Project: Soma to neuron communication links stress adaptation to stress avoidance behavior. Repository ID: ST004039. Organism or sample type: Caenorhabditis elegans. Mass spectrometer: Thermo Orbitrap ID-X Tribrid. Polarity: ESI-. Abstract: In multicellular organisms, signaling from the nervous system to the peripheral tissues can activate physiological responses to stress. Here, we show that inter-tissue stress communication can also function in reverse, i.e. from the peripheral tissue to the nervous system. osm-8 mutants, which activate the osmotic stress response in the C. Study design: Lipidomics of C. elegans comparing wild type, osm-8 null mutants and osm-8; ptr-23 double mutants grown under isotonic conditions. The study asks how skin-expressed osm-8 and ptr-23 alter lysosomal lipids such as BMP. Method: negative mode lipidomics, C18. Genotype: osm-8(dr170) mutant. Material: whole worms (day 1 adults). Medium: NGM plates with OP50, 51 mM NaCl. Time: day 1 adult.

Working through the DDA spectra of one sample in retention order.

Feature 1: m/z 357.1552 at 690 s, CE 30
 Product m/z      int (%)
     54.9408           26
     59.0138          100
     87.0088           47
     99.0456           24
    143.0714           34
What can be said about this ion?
The ion is C17H25O8-.
Peaks:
59.0138: C2H3O2-
87.0088: C3H3O3-
99.0456: C5H7O2-
143.0714: C7H11O3-

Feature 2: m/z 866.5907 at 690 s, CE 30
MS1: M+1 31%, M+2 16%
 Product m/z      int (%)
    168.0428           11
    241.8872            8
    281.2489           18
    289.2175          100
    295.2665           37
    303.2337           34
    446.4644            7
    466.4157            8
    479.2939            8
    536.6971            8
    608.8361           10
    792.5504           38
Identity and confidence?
phosphatidylcholine; PC 18:1_20:4; C46H82NO8P; [M+CH3COO]-.
Peaks:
168.0428: C4H11NO4P-
281.2489: C18H33O2-
289.2175: C19H29O2-
303.2337: C20H31O2-
479.2939: C27H44O5P-

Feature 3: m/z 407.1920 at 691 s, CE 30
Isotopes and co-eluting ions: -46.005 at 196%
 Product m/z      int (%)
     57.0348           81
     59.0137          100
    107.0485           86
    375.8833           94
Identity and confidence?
The ion is C18H31O10-. This ion alone may not settle the call.
Peaks:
57.0348: C3H5O-
59.0137: C2H3O2-

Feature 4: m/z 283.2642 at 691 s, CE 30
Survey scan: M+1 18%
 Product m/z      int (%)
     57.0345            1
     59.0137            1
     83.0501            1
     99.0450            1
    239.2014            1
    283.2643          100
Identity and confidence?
The ion is C18H35O2-. Likely class: Fatty Acyls. Possibly formed in the source.
Peaks:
57.0345: C3H5O-
59.0137: C2H3O2-
83.0501: C5H7O-
99.0450: C5H7O2-
239.2014: C15H27O2- (C3H8 lost)
283.2643: C18H35O2- precursor

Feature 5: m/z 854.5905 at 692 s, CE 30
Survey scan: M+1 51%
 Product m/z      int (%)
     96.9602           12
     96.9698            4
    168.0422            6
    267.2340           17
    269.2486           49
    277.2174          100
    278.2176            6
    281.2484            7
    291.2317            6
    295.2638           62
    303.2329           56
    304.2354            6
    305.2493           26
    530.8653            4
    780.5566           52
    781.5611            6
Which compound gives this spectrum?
Level 3: PC 37:4 | C45H82NO8P | [M+CH3COO]-.
Peaks:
96.9698: H2O4P-
168.0422: C4H11NO4P-
269.2486: C17H33O2-
277.2174: C18H29O2-
281.2484: C18H33O2-
295.2638: C19H35O2-
303.2329: C20H31O2-
305.2493: C20H33O2-
780.5566: C44H79NO8P- (C3H6O2 lost)
